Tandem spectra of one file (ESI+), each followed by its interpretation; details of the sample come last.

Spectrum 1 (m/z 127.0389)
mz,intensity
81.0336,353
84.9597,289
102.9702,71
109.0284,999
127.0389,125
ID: Ion formula C6H7O3+; adduct and structure open. Retention 80 s.
Peaks: 81.0336 = C5H5O+ loss of CH2O2; 109.0284 = C6H5O2+ loss of H2O; 127.0389 = precursor

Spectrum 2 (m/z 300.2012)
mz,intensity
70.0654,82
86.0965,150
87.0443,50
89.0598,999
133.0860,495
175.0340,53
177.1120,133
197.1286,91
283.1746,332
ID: [M+NH4]+ of C12H26O7: Hexaethylene glycol, OCCOCCOCCOCCOCCOCCO. Likely class: Organooxygen compounds. Retention 80 s.
Peaks: 87.0443 = C4H7O2+; 89.0598 = C4H9O2+; 133.0860 = C6H13O3+ loss of C6H17NO4; 283.1746 = C12H27O7+ loss of NH3
Candidates for C12H26O7 [M+NH4]+, with the chance of each: Hexaethylene glycol, OCCOCCOCCOCCOCCOCCO (97%); none of these (3%)

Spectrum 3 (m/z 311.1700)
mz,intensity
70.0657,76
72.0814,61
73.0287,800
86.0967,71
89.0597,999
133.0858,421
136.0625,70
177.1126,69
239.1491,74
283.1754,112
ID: C13H27O8+; most likely C13H26O8 as [M+H]+. No structure assigned. Retention 82 s.
Peaks: 73.0287 = C3H5O2+; 89.0597 = C4H9O2+; 133.0858 = C6H13O3+ loss of C7H14O5; 177.1126 = C8H17O4+ loss of C5H10O4; 239.1491 = C10H23O6+ loss of C3H4O2; 283.1754 = C12H27O7+ loss of CO
Candidates for C13H26O8 [M+H]+, with the chance of each: O=COCCOCCOCCOCCOCCOCCO (58%); O=C(O)CCOCCOCCOCCOCCOCCO (3%); none of these (39%)

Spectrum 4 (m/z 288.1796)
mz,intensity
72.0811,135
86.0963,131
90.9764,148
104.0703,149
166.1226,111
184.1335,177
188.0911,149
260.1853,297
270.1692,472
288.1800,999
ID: Ion formula C14H26NO5+; adduct and structure open. Retention 84 s.
Peaks: 72.0811 = C4H10N+; 86.0963 = C5H12N+; 104.0703 = C4H10NO2+ loss of C10H16O3; 166.1226 = C10H16NO+ loss of C4H10O4; 184.1335 = C10H18NO2+ loss of C4H8O3; 188.0911 = C8H14NO4+ loss of C6H12O; 260.1853 = C13H26NO4+ loss of CO; 270.1692 = C14H24NO4+ loss of H2O; 288.1800 = precursor

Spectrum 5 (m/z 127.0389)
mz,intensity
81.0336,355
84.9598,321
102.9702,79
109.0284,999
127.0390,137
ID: Ion formula C6H7O3+; adduct and structure open. Retention 90 s.
Peaks: 81.0336 = C5H5O+ loss of CH2O2; 109.0284 = C6H5O2+ loss of H2O; 127.0390 = precursor

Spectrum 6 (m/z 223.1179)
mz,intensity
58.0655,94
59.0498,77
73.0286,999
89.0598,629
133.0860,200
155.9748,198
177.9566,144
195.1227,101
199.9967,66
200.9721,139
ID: C9H19O6+; most likely C9H18O6 as [M+H]+. No structure assigned. Retention 98 s.
Peaks: 59.0498 = C3H7O+ loss of C6H12O5; 73.0286 = C3H5O2+ loss of C6H14O4; 89.0598 = C4H9O2+ loss of C5H10O4; 133.0860 = C6H13O3+ loss of C3H6O3; 195.1227 = C8H19O5+ loss of CO
Candidates for C9H18O6 [M+H]+, with the chance of each: 2-[2-[2-(2-hydroxyethoxy)ethoxy]ethoxy]ethyl formate, O=COCCOCCOCCOCCO (61%); none of these (39%)

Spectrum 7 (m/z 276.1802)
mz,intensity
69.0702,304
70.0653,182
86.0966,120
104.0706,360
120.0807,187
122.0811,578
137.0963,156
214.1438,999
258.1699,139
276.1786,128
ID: C13H26NO5+; most likely C13H25NO5 as [M+H]+. No structure assigned. Retention 98 s.
Peaks: 69.0702 = C5H9+; 70.0653 = C4H8N+; 86.0966 = C5H12N+ loss of C8H14O5; 104.0706 = C4H10NO2+ loss of C9H16O3; 120.0807 = C8H10N+ loss of C5H16O5; 122.0811 = C4H12NO3+ loss of C9H14O2; 137.0963 = C9H13O+ loss of C4H13NO4; 214.1438 = C11H20NO3+ loss of C2H6O2; 258.1699 = C13H24NO4+ loss of H2O; 276.1786 = precursor

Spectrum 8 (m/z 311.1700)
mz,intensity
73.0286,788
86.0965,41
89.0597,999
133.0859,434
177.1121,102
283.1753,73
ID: C13H27O8+; most likely C13H26O8 as [M+H]+. No structure assigned. Retention 130 s.
Peaks: 73.0286 = C3H5O2+; 89.0597 = C4H9O2+; 133.0859 = C6H13O3+ loss of C7H14O5; 177.1121 = C8H17O4+ loss of C5H10O4; 283.1753 = C12H27O7+ loss of CO
Candidates for C13H26O8 [M+H]+, with the chance of each: O=COCCOCCOCCOCCOCCOCCO (58%); O=C(O)CCOCCOCCOCCOCCOCCO (3%); none of these (39%)

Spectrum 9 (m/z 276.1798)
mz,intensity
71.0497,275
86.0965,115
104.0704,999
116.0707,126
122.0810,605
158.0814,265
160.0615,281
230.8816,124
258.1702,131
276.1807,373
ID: C13H26NO5+; most likely C13H25NO5 as [M+H]+. No structure assigned. Retention 131 s.
Peaks: 71.0497 = C4H7O+; 86.0965 = C5H12N+ loss of C8H14O5; 104.0704 = C4H10NO2+ loss of C9H16O3; 116.0707 = C5H10NO2+ loss of C8H16O3; 122.0810 = C4H12NO3+ loss of C9H14O2; 158.0814 = C7H12NO3+ loss of C6H14O2; 258.1702 = C13H24NO4+ loss of H2O; 276.1807 = precursor

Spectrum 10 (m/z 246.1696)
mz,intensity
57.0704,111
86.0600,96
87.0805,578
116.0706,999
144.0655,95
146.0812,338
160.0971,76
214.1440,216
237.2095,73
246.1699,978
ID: Ion formula C12H24NO4+; adduct and structure open. Retention 133 s.
Peaks: 57.0704 = C4H9+ loss of C8H15NO4; 86.0600 = C4H8NO+ loss of C8H16O3; 87.0805 = C5H11O+ loss of C7H13NO3; 116.0706 = C5H10NO2+ loss of C7H14O2; 144.0655 = C6H10NO3+ loss of C6H14O; 146.0812 = C6H12NO3+ loss of C6H12O; 160.0971 = C7H14NO3+ loss of C5H10O; 214.1440 = C11H20NO3+ loss of CH4O; 246.1699 = precursor

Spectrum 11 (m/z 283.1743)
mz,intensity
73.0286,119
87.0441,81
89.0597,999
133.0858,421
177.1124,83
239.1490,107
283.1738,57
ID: [M+H]+, C12H26O7, OCCOCCOCCOCCOCCOCCO, Hexaethylene glycol [level 2]. Retention 135 s.
Peaks: 87.0441 = C4H7O2+ loss of C8H20O5; 89.0597 = C4H9O2+ loss of C8H18O5; 133.0858 = C6H13O3+ loss of C6H14O4; 177.1124 = C8H17O4+ loss of C4H10O3; 239.1490 = C10H23O6+ loss of C2H4O; 283.1738 = precursor

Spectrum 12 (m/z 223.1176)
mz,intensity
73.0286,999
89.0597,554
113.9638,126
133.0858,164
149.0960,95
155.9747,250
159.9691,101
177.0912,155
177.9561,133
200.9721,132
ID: C9H19O6+; most likely C9H18O6 as [M+H]+. No structure assigned. Likely class: Carboxylic acids and derivatives. Retention 137 s.
Peaks: 73.0286 = C3H5O2+ loss of C6H14O4; 89.0597 = C4H9O2+ loss of C5H10O4; 133.0858 = C6H13O3+ loss of C3H6O3
Candidates for C9H18O6 [M+H]+, with the chance of each: 2-[2-[2-(2-hydroxyethoxy)ethoxy]ethoxy]ethyl formate, O=COCCOCCOCCOCCO (62%); none of these (38%)

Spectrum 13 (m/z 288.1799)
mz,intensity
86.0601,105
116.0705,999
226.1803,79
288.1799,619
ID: Ion formula probably C14H26NO5+. Retention 137 s.
Peaks: 86.0601 = C4H8NO+; 116.0705 = C5H10NO2+ loss of C9H16O3; 226.1803 = C13H24NO2+ loss of CH2O3; 288.1799 = precursor

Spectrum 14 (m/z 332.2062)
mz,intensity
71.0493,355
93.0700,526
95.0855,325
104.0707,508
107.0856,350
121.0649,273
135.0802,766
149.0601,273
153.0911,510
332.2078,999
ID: Ion formula probably C16H30NO6+. Retention 141 s.
Peaks: 71.0493 = C4H7O+; 93.0700 = C7H9+; 95.0855 = C7H11+; 104.0707 = C4H10NO2+; 107.0856 = C8H11+; 121.0649 = C8H9O+; 135.0802 = C9H11O+ loss of C7H19NO5; 149.0601 = C9H9O2+ loss of C7H21NO4; 153.0911 = C9H13O2+ loss of C7H17NO4; 332.2078 = precursor

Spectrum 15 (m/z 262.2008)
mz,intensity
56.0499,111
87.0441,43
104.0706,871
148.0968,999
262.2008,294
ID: Ion formula probably C13H28NO4+. Retention 141 s.
Peaks: 56.0499 = C3H6N+; 87.0441 = C4H7O2+ loss of C9H21NO2; 104.0706 = C4H10NO2+ loss of C9H18O2; 148.0968 = C6H14NO3+ loss of C7H14O; 262.2008 = precursor

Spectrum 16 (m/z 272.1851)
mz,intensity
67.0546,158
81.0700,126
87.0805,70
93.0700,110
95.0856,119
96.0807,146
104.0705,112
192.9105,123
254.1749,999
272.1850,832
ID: Ion formula C14H26NO4+; adduct and structure open. Retention 142 s.
Peaks: 67.0546 = C5H7+; 81.0700 = C6H9+ loss of C8H17NO4; 87.0805 = C5H11O+ loss of C9H15NO3; 93.0700 = C7H9+ loss of C7H17NO4; 95.0856 = C7H11+ loss of C7H15NO4; 96.0807 = C6H10N+ loss of C8H16O4; 104.0705 = C4H10NO2+ loss of C10H16O2; 254.1749 = C14H24NO3+ loss of H2O; 272.1850 = precursor

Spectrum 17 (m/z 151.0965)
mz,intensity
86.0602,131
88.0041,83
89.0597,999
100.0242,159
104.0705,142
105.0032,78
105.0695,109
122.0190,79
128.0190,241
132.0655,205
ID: C6H15O4+; most likely C6H14O4 as [M+H]+. No structure assigned. Retention 143 s.
Peaks: 89.0597 = C4H9O2+ loss of C2H6O2
Candidates for C6H14O4 [M+H]+, with the chance of each: Triethylene glycol, OCCOCCOCCO (55%); none of these (45%)

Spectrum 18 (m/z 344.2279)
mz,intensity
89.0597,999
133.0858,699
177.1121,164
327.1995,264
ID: [M+NH4]+ of C14H30O8: heptaethylene glycol, OCCOCCOCCOCCOCCOCCOCCO. Retention 145 s.
Peaks: 89.0597 = C4H9O2+; 133.0858 = C6H13O3+; 177.1121 = C8H17O4+ loss of C6H17NO4
Candidates for C14H30O8 [M+NH4]+, with the chance of each: heptaethylene glycol, OCCOCCOCCOCCOCCOCCOCCO (95%); none of these (5%)

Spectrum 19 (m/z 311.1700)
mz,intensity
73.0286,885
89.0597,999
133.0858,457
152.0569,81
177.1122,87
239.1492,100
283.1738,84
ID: C13H27O8+; most likely C13H26O8 as [M+H]+. No structure assigned. Retention 149 s.
Peaks: 73.0286 = C3H5O2+; 89.0597 = C4H9O2+; 133.0858 = C6H13O3+ loss of C7H14O5; 177.1122 = C8H17O4+ loss of C5H10O4; 239.1492 = C10H23O6+ loss of C3H4O2; 283.1738 = C12H27O7+ loss of CO
Candidates for C13H26O8 [M+H]+, with the chance of each: O=COCCOCCOCCOCCOCCOCCO (57%); O=C(O)CCOCCOCCOCCOCCOCCO (3%); none of these (40%)

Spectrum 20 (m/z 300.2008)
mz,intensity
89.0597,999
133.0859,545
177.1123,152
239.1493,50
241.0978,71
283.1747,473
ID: [M+NH4]+ of C12H26O7: Hexaethylene glycol, OCCOCCOCCOCCOCCOCCO. Retention 151 s.
Peaks: 89.0597 = C4H9O2+; 133.0859 = C6H13O3+ loss of C6H17NO4; 239.1493 = C10H23O6+ loss of C2H7NO; 283.1747 = C12H27O7+ loss of NH3
Candidates for C12H26O7 [M+NH4]+, with the chance of each: Hexaethylene glycol, OCCOCCOCCOCCOCCOCCO (94%); none of these (6%)

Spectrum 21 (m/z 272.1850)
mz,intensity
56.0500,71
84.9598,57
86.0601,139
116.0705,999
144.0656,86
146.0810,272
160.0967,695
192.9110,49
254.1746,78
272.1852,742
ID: Ion formula probably C14H26NO4+. Retention 153 s.
Peaks: 56.0500 = C3H6N+; 86.0601 = C4H8NO+ loss of C10H18O3; 116.0705 = C5H10NO2+ loss of C9H16O2; 144.0656 = C6H10NO3+ loss of C8H16O; 146.0810 = C6H12NO3+ loss of C8H14O; 160.0967 = C7H14NO3+ loss of C7H12O; 254.1746 = C14H24NO3+ loss of H2O; 272.1852 = precursor

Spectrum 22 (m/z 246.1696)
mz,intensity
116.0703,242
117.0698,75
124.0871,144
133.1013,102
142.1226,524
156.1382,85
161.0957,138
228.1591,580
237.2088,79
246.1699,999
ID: Ion formula C12H24NO4+; adduct and structure open. Retention 153 s.
Peaks: 116.0703 = C5H10NO2+ loss of C7H14O2; 117.0698 = C9H9+ loss of C3H15NO4; 133.1013 = C10H13+ loss of C2H11NO4; 142.1226 = C8H16NO+ loss of C4H8O3; 156.1382 = C9H18NO+ loss of C3H6O3; 161.0957 = C11H13O+ loss of CH11NO3; 228.1591 = C12H22NO3+ loss of H2O; 246.1699 = precursor

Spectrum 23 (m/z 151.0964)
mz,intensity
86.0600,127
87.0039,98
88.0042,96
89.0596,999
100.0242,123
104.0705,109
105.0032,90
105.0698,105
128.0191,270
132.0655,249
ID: C6H15O4+; most likely C6H14O4 as [M+H]+. No structure assigned. Retention 153 s.
Peaks: 89.0596 = C4H9O2+ loss of C2H6O2
Candidates for C6H14O4 [M+H]+, with the chance of each: Triethylene glycol, OCCOCCOCCO (54%); none of these (46%)

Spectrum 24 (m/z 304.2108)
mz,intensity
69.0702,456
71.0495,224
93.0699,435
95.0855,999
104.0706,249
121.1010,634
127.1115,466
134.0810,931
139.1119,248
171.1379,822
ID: Ion formula probably C15H30NO5+. This ion alone may not settle the call. Retention 154 s.
Peaks: 69.0702 = C5H9+; 71.0495 = C4H7O+; 93.0699 = C7H9+; 95.0855 = C7H11+; 104.0706 = C4H10NO2+; 121.1010 = C9H13+ loss of C6H17NO5; 127.1115 = C8H15O+ loss of C7H15NO4; 134.0810 = C5H12NO3+ loss of C10H18O2; 139.1119 = C9H15O+ loss of C6H15NO4; 171.1379 = C10H19O2+ loss of C5H11NO3

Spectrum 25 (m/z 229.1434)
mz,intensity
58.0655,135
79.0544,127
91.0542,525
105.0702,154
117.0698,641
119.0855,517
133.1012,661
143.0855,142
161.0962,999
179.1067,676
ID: C12H21O4+; most likely C12H20O4 as [M+H]+. No structure assigned. Retention 156 s.
Peaks: 79.0544 = C6H7+ loss of C6H14O4; 91.0542 = C7H7+ loss of C5H14O4; 105.0702 = C8H9+ loss of C4H12O4; 117.0698 = C9H9+ loss of C3H12O4; 119.0855 = C9H11+ loss of C3H10O4; 133.1012 = C10H13+ loss of C2H8O4; 143.0855 = C11H11+ loss of CH10O4; 161.0962 = C11H13O+ loss of CH8O3; 179.1067 = C11H15O2+ loss of CH6O2

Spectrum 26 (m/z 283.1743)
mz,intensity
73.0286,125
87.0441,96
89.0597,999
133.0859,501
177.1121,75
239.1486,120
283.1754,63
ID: [M+H]+ of Hexaethylene glycol (C12H26O7); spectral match. C(CO)OCCOCCOCCOCCOCCO No standard was run, so an isomer is possible. Retention 157 s.
Peaks: 87.0441 = C4H7O2+ loss of C8H20O5; 89.0597 = C4H9O2+ loss of C8H18O5; 133.0859 = C6H13O3+ loss of C6H14O4; 177.1121 = C8H17O4+ loss of C4H10O3; 239.1486 = C10H23O6+ loss of C2H4O; 283.1754 = precursor

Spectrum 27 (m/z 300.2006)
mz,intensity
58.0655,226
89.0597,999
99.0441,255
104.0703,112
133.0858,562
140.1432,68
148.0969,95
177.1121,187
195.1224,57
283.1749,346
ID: Ion formula C12H30NO7+; adduct and structure open. Retention 162 s.
Peaks: 89.0597 = C4H9O2+; 99.0441 = C5H7O2+; 133.0858 = C6H13O3+ loss of C6H17NO4; 195.1224 = C8H19O5+ loss of C4H11NO2; 283.1749 = C12H27O7+ loss of NH3

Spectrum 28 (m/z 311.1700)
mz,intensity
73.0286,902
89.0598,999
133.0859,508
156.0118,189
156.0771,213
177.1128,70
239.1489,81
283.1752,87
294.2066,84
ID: C13H27O8+; most likely C13H26O8 as [M+H]+. No structure assigned. Retention 169 s.
Peaks: 73.0286 = C3H5O2+; 89.0598 = C4H9O2+; 133.0859 = C6H13O3+ loss of C7H14O5; 177.1128 = C8H17O4+ loss of C5H10O4; 239.1489 = C10H23O6+ loss of C3H4O2; 283.1752 = C12H27O7+ loss of CO
Candidates for C13H26O8 [M+H]+, with the chance of each: O=COCCOCCOCCOCCOCCOCCO (57%); O=C(O)CCOCCOCCOCCOCCOCCO (3%); none of these (40%)

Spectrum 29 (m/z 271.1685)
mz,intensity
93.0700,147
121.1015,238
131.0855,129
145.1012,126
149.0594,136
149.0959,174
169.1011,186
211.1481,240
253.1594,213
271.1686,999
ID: Ion formula C18H23O2+; adduct and structure open. Retention 173 s.
Peaks: 93.0700 = C7H9+ loss of C11H14O2; 121.1015 = C9H13+ loss of C9H10O2; 131.0855 = C10H11+ loss of C8H12O2; 145.1012 = C11H13+ loss of C7H10O2; 149.0594 = C9H9O2+ loss of C9H14; 149.0959 = C10H13O+ loss of C8H10O; 169.1011 = C13H13+ loss of C5H10O2; 211.1481 = C16H19+ loss of C2H4O2; 253.1594 = C18H21O+ loss of H2O; 271.1686 = precursor

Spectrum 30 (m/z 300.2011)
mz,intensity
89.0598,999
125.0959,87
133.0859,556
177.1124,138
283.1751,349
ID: [M+NH4]+ of C12H26O7: Hexaethylene glycol, OCCOCCOCCOCCOCCOCCO. Likely class: Organooxygen compounds. Retention 173 s.
Peaks: 89.0598 = C4H9O2+; 125.0959 = C8H13O+ loss of C4H17NO6; 133.0859 = C6H13O3+ loss of C6H17NO4; 283.1751 = C12H27O7+ loss of NH3
Candidates for C12H26O7 [M+NH4]+, with the chance of each: Hexaethylene glycol, OCCOCCOCCOCCOCCOCCO (93%); none of these (7%)

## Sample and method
Source given for the study: environmental samples
Mass spectrometer: Q Exactive
Preparation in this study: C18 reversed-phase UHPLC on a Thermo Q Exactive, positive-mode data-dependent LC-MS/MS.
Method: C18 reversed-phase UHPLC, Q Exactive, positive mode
Dataset: EMP 500 Metabolomics
Tags: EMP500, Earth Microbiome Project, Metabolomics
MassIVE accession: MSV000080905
